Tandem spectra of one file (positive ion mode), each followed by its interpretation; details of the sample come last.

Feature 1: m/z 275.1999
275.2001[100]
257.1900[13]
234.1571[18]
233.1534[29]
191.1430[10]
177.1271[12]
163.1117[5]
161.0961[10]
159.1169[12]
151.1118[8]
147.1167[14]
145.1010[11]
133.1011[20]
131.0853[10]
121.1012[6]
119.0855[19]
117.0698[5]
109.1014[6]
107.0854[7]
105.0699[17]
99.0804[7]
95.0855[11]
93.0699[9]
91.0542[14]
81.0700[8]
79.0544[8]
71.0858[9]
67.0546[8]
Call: Ion formula C18H27O2+; adduct and structure open. Retention time: 289 s.
Peak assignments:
m/z 275.2001 C18H27O2+ (precursor)
m/z 257.1900 C18H25O+
m/z 233.1534 C15H21O2+
m/z 191.1430 C13H19O+
m/z 177.1271 C12H17O+
m/z 163.1117 C11H15O+
m/z 161.0961 C11H13O+
m/z 159.1169 C12H15+
m/z 151.1118 C10H15O+
m/z 147.1167 C11H15+
m/z 145.1010 C11H13+
m/z 133.1011 C10H13+
m/z 131.0853 C10H11+
m/z 121.1012 C9H13+
m/z 119.0855 C9H11+
m/z 117.0698 C9H9+
m/z 109.1014 C8H13+
m/z 107.0854 C8H11+
m/z 105.0699 C8H9+
m/z 99.0804 C6H11O+
m/z 95.0855 C7H11+
m/z 93.0699 C7H9+
m/z 91.0542 C7H7+
m/z 81.0700 C6H9+
m/z 79.0544 C6H7+
m/z 71.0858 C5H11+
m/z 67.0546 C5H7+

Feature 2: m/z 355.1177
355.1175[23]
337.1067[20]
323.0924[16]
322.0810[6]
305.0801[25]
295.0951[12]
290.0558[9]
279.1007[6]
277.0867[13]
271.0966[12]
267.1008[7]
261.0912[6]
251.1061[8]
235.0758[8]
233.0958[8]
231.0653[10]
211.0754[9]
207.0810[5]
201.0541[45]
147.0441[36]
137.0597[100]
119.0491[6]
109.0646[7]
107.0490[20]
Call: Ion formula C20H19O6+; adduct and structure open. Retention time: 270 s.
Peak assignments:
m/z 355.1175 C20H19O6+ (precursor)
m/z 337.1067 C20H17O5+
m/z 323.0924 C19H15O5+
m/z 305.0801 C19H13O4+
m/z 279.1007 C18H15O3+
m/z 277.0867 C18H13O3+
m/z 271.0966 C16H15O4+
m/z 267.1008 C17H15O3+
m/z 261.0912 C18H13O2+
m/z 251.1061 C17H15O2+
m/z 235.0758 C16H11O2+
m/z 233.0958 C17H13O+
m/z 231.0653 C13H11O4+
m/z 211.0754 C14H11O2+
m/z 207.0810 C15H11O+
m/z 201.0541 C12H9O3+
m/z 147.0441 C9H7O2+
m/z 137.0597 C8H9O2+
m/z 119.0491 C8H7O+
m/z 109.0646 C7H9O+
m/z 107.0490 C7H7O+

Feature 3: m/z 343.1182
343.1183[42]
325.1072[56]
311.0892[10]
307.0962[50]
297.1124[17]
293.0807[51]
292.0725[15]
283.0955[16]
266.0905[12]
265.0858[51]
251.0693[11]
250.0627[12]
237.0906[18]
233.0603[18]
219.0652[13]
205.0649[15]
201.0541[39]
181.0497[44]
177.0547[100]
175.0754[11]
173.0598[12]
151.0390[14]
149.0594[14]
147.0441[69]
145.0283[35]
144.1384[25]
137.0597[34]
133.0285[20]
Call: Ion formula C19H19O6+; adduct and structure open. Retention time: 251 s.
Peak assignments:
m/z 343.1183 C19H19O6+ (precursor)
m/z 325.1072 C19H17O5+
m/z 307.0962 C19H15O4+
m/z 297.1124 C18H17O4+
m/z 293.0807 C18H13O4+
m/z 292.0725 C18H12O4+•
m/z 283.0955 C17H15O4+
m/z 265.0858 C17H13O3+
m/z 251.0693 C16H11O3+
m/z 250.0627 C16H10O3+•
m/z 237.0906 C16H13O2+
m/z 233.0603 C16H9O2+
m/z 219.0652 C12H11O4+
m/z 205.0649 C15H9O+
m/z 201.0541 C12H9O3+
m/z 181.0497 C9H9O4+
m/z 177.0547 C10H9O3+
m/z 175.0754 C11H11O2+
m/z 173.0598 C11H9O2+
m/z 151.0390 C8H7O3+
m/z 149.0594 C9H9O2+
m/z 147.0441 C9H7O2+
m/z 145.0283 C9H5O2+
m/z 137.0597 C8H9O2+
m/z 133.0285 C8H5O2+

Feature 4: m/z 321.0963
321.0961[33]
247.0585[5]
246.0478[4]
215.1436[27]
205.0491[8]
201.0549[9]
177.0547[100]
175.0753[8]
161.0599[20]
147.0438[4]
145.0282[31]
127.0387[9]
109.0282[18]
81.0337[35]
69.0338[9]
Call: Ion formula C16H17O7+; adduct and structure open. Retention time: 225 s.
Peak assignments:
m/z 321.0961 C16H17O7+ (precursor)
m/z 205.0491 C11H9O4+
m/z 201.0549 C12H9O3+
m/z 177.0547 C10H9O3+
m/z 175.0753 C11H11O2+
m/z 161.0599 C10H9O2+
m/z 147.0438 C9H7O2+
m/z 145.0282 C9H5O2+
m/z 127.0387 C6H7O3+
m/z 109.0282 C6H5O2+
m/z 81.0337 C5H5O+
m/z 69.0338 C4H5O+

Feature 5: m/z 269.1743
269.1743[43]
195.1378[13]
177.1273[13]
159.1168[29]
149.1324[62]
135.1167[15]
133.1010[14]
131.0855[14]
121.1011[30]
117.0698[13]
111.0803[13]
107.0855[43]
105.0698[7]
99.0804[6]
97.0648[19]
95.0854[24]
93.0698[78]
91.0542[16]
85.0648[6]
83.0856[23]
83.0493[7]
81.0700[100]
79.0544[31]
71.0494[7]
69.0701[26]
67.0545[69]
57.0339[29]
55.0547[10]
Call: Ion formula C15H25O4+; adduct and structure open. Retention time: 276 s.
Peak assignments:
m/z 269.1743 C15H25O4+ (precursor)
m/z 195.1378 C12H19O2+
m/z 177.1273 C12H17O+
m/z 159.1168 C12H15+
m/z 149.1324 C11H17+
m/z 135.1167 C10H15+
m/z 133.1010 C10H13+
m/z 131.0855 C10H11+
m/z 121.1011 C9H13+
m/z 117.0698 C9H9+
m/z 111.0803 C7H11O+
m/z 107.0855 C8H11+
m/z 105.0698 C8H9+
m/z 99.0804 C6H11O+
m/z 97.0648 C6H9O+
m/z 95.0854 C7H11+
m/z 93.0698 C7H9+
m/z 91.0542 C7H7+
m/z 85.0648 C5H9O+
m/z 83.0856 C6H11+
m/z 83.0493 C5H7O+
m/z 81.0700 C6H9+
m/z 79.0544 C6H7+
m/z 71.0494 C4H7O+
m/z 69.0701 C5H9+
m/z 67.0545 C5H7+
m/z 57.0339 C3H5O+
m/z 55.0547 C4H7+

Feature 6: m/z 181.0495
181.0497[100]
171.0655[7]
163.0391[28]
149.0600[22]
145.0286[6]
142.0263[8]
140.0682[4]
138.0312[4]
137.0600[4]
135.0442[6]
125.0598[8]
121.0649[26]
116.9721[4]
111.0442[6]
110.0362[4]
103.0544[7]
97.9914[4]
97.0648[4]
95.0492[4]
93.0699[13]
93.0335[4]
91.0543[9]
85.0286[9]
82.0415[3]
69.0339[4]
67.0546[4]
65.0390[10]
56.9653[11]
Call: Ion formula C9H9O4+; adduct and structure open. Retention time: 208 s.
Peak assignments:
m/z 181.0497 C9H9O4+ (precursor)
m/z 163.0391 C9H7O3+
m/z 145.0286 C9H5O2+
m/z 142.0263 C6H6O4+•
m/z 138.0312 C7H6O3+•
m/z 137.0600 C8H9O2+
m/z 135.0442 C8H7O2+
m/z 125.0598 C7H9O2+
m/z 111.0442 C6H7O2+
m/z 110.0362 C6H6O2+•
m/z 103.0544 C8H7+
m/z 97.0648 C6H9O+
m/z 95.0492 C6H7O+
m/z 93.0699 C7H9+
m/z 93.0335 C6H5O+
m/z 91.0543 C7H7+
m/z 85.0286 C4H5O2+
m/z 69.0339 C4H5O+
m/z 67.0546 C5H7+
m/z 65.0390 C5H5+

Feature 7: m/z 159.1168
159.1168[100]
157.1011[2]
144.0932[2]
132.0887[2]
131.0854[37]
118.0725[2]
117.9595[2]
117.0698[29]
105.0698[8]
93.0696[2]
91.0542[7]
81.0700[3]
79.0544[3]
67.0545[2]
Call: Ion formula C12H15+; adduct and structure open. Possibly formed in the source. Retention time: 294 s.
Peak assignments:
m/z 159.1168 C12H15+ (precursor)
m/z 131.0854 C10H11+
m/z 117.0698 C9H9+
m/z 105.0698 C8H9+
m/z 93.0696 C7H9+
m/z 91.0542 C7H7+
m/z 81.0700 C6H9+
m/z 79.0544 C6H7+
m/z 67.0545 C5H7+

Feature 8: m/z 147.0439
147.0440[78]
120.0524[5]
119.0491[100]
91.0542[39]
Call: Ion formula C9H7O2+; adduct and structure open. Retention time: 291 s.
Peak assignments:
m/z 147.0440 C9H7O2+ (precursor)
m/z 119.0491 C8H7O+
m/z 91.0542 C7H7+

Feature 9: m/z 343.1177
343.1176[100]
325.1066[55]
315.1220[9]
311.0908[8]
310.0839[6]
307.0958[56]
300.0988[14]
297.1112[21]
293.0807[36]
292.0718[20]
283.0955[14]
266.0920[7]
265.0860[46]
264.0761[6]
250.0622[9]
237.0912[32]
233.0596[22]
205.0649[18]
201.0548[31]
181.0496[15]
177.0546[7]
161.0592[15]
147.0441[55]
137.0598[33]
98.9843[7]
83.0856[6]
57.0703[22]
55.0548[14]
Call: Ion formula C19H19O6+; adduct and structure open. Retention time: 283 s.
Peak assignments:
m/z 343.1176 C19H19O6+ (precursor)
m/z 325.1066 C19H17O5+
m/z 315.1220 C18H19O5+
m/z 311.0908 C18H15O5+
m/z 310.0839 C18H14O5+•
m/z 307.0958 C19H15O4+
m/z 300.0988 C17H16O5+•
m/z 297.1112 C18H17O4+
m/z 293.0807 C18H13O4+
m/z 283.0955 C17H15O4+
m/z 265.0860 C17H13O3+
m/z 250.0622 C16H10O3+•
m/z 237.0912 C16H13O2+
m/z 233.0596 C16H9O2+
m/z 205.0649 C15H9O+
m/z 201.0548 C12H9O3+
m/z 181.0496 C9H9O4+
m/z 177.0546 C10H9O3+
m/z 161.0592 C10H9O2+
m/z 147.0441 C9H7O2+
m/z 137.0598 C8H9O2+
m/z 83.0856 C6H11+
m/z 57.0703 C4H9+
m/z 55.0548 C4H7+

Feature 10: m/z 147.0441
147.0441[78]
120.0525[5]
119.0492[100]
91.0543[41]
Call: Ion formula C9H7O2+; adduct and structure open. Possibly formed in the source. Retention time: 209 s.
Peak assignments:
m/z 147.0441 C9H7O2+ (precursor)
m/z 119.0492 C8H7O+
m/z 91.0543 C7H7+

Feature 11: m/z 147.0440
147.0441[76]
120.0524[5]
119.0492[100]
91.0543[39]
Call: Ion formula C9H7O2+; adduct and structure open. Retention time: 258 s.
Peak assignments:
m/z 147.0441 C9H7O2+ (precursor)
m/z 119.0492 C8H7O+
m/z 91.0543 C7H7+

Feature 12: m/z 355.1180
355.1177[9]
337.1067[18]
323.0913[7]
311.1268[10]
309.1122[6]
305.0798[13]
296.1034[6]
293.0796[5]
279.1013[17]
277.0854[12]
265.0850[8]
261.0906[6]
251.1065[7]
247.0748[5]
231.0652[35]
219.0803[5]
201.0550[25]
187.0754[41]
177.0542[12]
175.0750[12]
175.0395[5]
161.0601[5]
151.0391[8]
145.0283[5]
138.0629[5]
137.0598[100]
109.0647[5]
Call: Ion formula C20H19O6+; adduct and structure open. Retention time: 207 s.
Peak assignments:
m/z 355.1177 C20H19O6+ (precursor)
m/z 337.1067 C20H17O5+
m/z 323.0913 C19H15O5+
m/z 311.1268 C19H19O4+
m/z 309.1122 C19H17O4+
m/z 305.0798 C19H13O4+
m/z 279.1013 C18H15O3+
m/z 277.0854 C18H13O3+
m/z 265.0850 C17H13O3+
m/z 261.0906 C18H13O2+
m/z 251.1065 C17H15O2+
m/z 247.0748 C17H11O2+
m/z 231.0652 C13H11O4+
m/z 219.0803 C16H11O+
m/z 201.0550 C12H9O3+
m/z 187.0754 C12H11O2+
m/z 177.0542 C10H9O3+
m/z 175.0750 C11H11O2+
m/z 175.0395 C10H7O3+
m/z 161.0601 C10H9O2+
m/z 151.0391 C8H7O3+
m/z 145.0283 C9H5O2+
m/z 137.0598 C8H9O2+
m/z 109.0647 C7H9O+

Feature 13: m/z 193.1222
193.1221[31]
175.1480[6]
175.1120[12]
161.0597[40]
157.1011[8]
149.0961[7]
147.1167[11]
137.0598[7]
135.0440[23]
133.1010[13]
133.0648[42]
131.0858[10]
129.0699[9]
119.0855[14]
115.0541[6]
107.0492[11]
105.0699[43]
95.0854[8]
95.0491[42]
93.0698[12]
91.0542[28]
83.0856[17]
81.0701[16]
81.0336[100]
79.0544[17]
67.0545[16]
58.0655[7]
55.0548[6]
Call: Ion formula C12H17O2+; adduct and structure open. Retention time: 284 s.
Peak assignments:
m/z 193.1221 C12H17O2+ (precursor)
m/z 175.1120 C12H15O+
m/z 157.1011 C12H13+
m/z 149.0961 C10H13O+
m/z 147.1167 C11H15+
m/z 137.0598 C8H9O2+
m/z 135.0440 C8H7O2+
m/z 133.1010 C10H13+
m/z 133.0648 C9H9O+
m/z 131.0858 C10H11+
m/z 129.0699 C10H9+
m/z 119.0855 C9H11+
m/z 115.0541 C9H7+
m/z 107.0492 C7H7O+
m/z 105.0699 C8H9+
m/z 95.0854 C7H11+
m/z 95.0491 C6H7O+
m/z 93.0698 C7H9+
m/z 91.0542 C7H7+
m/z 83.0856 C6H11+
m/z 81.0701 C6H9+
m/z 81.0336 C5H5O+
m/z 79.0544 C6H7+
m/z 67.0545 C5H7+
m/z 55.0548 C4H7+

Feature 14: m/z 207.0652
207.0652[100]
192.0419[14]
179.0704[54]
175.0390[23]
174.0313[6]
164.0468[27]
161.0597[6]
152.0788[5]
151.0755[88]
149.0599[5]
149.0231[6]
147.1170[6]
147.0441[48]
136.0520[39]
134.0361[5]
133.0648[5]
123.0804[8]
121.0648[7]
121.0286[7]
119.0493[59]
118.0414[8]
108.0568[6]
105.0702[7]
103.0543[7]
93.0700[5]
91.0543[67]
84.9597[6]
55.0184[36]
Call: Ion formula C11H11O4+; adduct and structure open. Retention time: 262 s.
Peak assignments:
m/z 207.0652 C11H11O4+ (precursor)
m/z 192.0419 C10H8O4+•
m/z 179.0704 C10H11O3+
m/z 175.0390 C10H7O3+
m/z 164.0468 C9H8O3+•
m/z 161.0597 C10H9O2+
m/z 151.0755 C9H11O2+
m/z 149.0599 C9H9O2+
m/z 149.0231 C8H5O3+
m/z 147.0441 C9H7O2+
m/z 136.0520 C8H8O2+•
m/z 133.0648 C9H9O+
m/z 123.0804 C8H11O+
m/z 121.0648 C8H9O+
m/z 121.0286 C7H5O2+
m/z 119.0493 C8H7O+
m/z 105.0702 C8H9+
m/z 103.0543 C8H7+
m/z 93.0700 C7H9+
m/z 91.0543 C7H7+
m/z 55.0184 C3H3O+

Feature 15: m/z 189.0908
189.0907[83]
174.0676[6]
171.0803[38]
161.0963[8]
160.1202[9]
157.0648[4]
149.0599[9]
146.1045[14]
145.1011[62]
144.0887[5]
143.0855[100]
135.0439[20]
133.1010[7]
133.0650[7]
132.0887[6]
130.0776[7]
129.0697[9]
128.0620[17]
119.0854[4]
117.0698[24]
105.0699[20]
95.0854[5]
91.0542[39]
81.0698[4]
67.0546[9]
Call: Ion formula C12H13O2+; adduct and structure open. Retention time: 275 s.
Peak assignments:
m/z 189.0907 C12H13O2+ (precursor)
m/z 171.0803 C12H11O+
m/z 161.0963 C11H13O+
m/z 157.0648 C11H9O+
m/z 149.0599 C9H9O2+
m/z 145.1011 C11H13+
m/z 143.0855 C11H11+
m/z 135.0439 C8H7O2+
m/z 133.1010 C10H13+
m/z 133.0650 C9H9O+
m/z 129.0697 C10H9+
m/z 128.0620 C10H8+•
m/z 119.0854 C9H11+
m/z 117.0698 C9H9+
m/z 105.0699 C8H9+
m/z 91.0542 C7H7+
m/z 81.0698 C6H9+
m/z 67.0546 C5H7+

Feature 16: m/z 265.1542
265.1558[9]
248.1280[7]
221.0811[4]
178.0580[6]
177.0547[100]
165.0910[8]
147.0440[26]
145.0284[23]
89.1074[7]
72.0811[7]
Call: [M+H]+ of C14H20N2O3. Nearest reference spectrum Feruloylputrescine, COc1cc(C=CC(=O)NCCCCN)ccc1O; the fit is partial, so an isomer is as likely. Compound class: Cinnamic acids and derivatives. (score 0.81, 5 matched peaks). Retention time: 221 s.
Peak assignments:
m/z 265.1558 C14H21N2O3+ (precursor)
m/z 248.1280 C14H18NO3+
m/z 177.0547 C10H9O3+
m/z 145.0284 C9H5O2+
m/z 89.1074 C4H13N2+
m/z 72.0811 C4H10N+

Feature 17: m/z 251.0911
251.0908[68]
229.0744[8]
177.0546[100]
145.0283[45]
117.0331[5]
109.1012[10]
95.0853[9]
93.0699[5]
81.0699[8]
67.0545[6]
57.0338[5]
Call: Ion formula C13H15O5+; adduct and structure open. Likely class: Cinnamic acids and derivatives. Retention time: 294 s.
Peak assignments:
m/z 251.0908 C13H15O5+ (precursor)
m/z 177.0546 C10H9O3+
m/z 145.0283 C9H5O2+
m/z 117.0331 C8H5O+
m/z 95.0853 C7H11+
m/z 93.0699 C7H9+
m/z 81.0699 C6H9+
m/z 67.0545 C5H7+
m/z 57.0338 C3H5O+
Ranked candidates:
COc1cc(C=CC(=O)OCC2CO2)ccc1O as [M+H]+ (17%)
1-feruloyl-glycerol, COc1cc(C=CC(=O)OCC(O)CO)ccc1O as [M+H-H2O]+ (16%)
something else (67%)

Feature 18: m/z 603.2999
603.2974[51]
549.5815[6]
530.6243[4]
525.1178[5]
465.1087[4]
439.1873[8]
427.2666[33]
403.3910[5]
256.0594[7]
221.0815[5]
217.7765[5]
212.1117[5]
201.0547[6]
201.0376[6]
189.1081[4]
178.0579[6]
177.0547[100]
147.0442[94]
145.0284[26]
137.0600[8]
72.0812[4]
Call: Not annotated. Retention time: 244 s.

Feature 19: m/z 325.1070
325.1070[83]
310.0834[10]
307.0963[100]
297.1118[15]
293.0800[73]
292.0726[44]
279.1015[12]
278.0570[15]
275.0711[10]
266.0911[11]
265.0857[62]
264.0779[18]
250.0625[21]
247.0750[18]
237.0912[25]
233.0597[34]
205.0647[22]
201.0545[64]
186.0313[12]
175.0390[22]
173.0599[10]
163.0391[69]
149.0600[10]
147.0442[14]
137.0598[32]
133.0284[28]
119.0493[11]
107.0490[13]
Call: Ion formula C19H17O5+; adduct and structure open. Retention time: 251 s.
Peak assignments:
m/z 325.1070 C19H17O5+ (precursor)
m/z 310.0834 C18H14O5+•
m/z 307.0963 C19H15O4+
m/z 297.1118 C18H17O4+
m/z 293.0800 C18H13O4+
m/z 292.0726 C18H12O4+•
m/z 279.1015 C18H15O3+
m/z 278.0570 C17H10O4+•
m/z 275.0711 C18H11O3+
m/z 265.0857 C17H13O3+
m/z 264.0779 C17H12O3+•
m/z 250.0625 C16H10O3+•
m/z 247.0750 C17H11O2+
m/z 237.0912 C16H13O2+
m/z 233.0597 C16H9O2+
m/z 205.0647 C15H9O+
m/z 201.0545 C12H9O3+
m/z 186.0313 C11H6O3+•
m/z 175.0390 C10H7O3+
m/z 173.0599 C11H9O2+
m/z 163.0391 C9H7O3+
m/z 149.0600 C9H9O2+
m/z 147.0442 C9H7O2+
m/z 137.0598 C8H9O2+
m/z 133.0284 C8H5O2+
m/z 119.0493 C8H7O+
m/z 107.0490 C7H7O+

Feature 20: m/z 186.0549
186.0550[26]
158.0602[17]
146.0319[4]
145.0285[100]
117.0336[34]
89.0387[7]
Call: Ion formula C11H8NO2+; adduct and structure open. Retention time: 228 s.
Peak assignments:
m/z 186.0550 C11H8NO2+ (precursor)
m/z 158.0602 C10H8NO+
m/z 145.0285 C9H5O2+
m/z 117.0336 C8H5O+
m/z 89.0387 C7H5+

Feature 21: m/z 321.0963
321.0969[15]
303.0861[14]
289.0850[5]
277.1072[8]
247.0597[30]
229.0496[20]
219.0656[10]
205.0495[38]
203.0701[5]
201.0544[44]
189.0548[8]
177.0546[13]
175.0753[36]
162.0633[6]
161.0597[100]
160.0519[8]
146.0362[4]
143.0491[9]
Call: Ion formula C16H17O7+; adduct and structure open. Retention time: 264 s.
Peak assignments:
m/z 321.0969 C16H17O7+ (precursor)
m/z 303.0861 C16H15O6+
m/z 277.1072 C15H17O5+
m/z 247.0597 C13H11O5+
m/z 229.0496 C13H9O4+
m/z 219.0656 C12H11O4+
m/z 205.0495 C11H9O4+
m/z 203.0701 C12H11O3+
m/z 201.0544 C12H9O3+
m/z 189.0548 C11H9O3+
m/z 177.0546 C10H9O3+
m/z 175.0753 C11H11O2+
m/z 161.0597 C10H9O2+
m/z 143.0491 C10H7O+

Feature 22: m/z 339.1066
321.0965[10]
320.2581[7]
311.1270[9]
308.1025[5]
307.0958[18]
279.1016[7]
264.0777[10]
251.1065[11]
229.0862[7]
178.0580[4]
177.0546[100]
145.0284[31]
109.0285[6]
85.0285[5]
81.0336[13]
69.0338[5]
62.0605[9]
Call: Ion formula C16H19O8+; adduct and structure open. Likely class: Cinnamic acids and derivatives. Retention time: 233 s.
Peak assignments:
m/z 321.0965 C16H17O7+
m/z 229.0862 C14H13O3+
m/z 177.0546 C10H9O3+
m/z 145.0284 C9H5O2+
m/z 109.0285 C6H5O2+
m/z 85.0285 C4H5O2+
m/z 81.0336 C5H5O+
m/z 69.0338 C4H5O+

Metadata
Source given for the study: C57BL/6N
Mass spectrometer: Q Exactive
Preparation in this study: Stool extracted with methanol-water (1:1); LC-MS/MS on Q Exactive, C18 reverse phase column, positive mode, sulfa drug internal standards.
Time: post stress
Material: rodent bedding
Latitude and longitude as deposited: 42.06 N, 87.67 W
Method: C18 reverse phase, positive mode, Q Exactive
Extract: methanol-water (1:1)
Dataset: ONR Primary - Stool
Keywords: sleep, GNPS, ONR, Stool, Metabolomics
MassIVE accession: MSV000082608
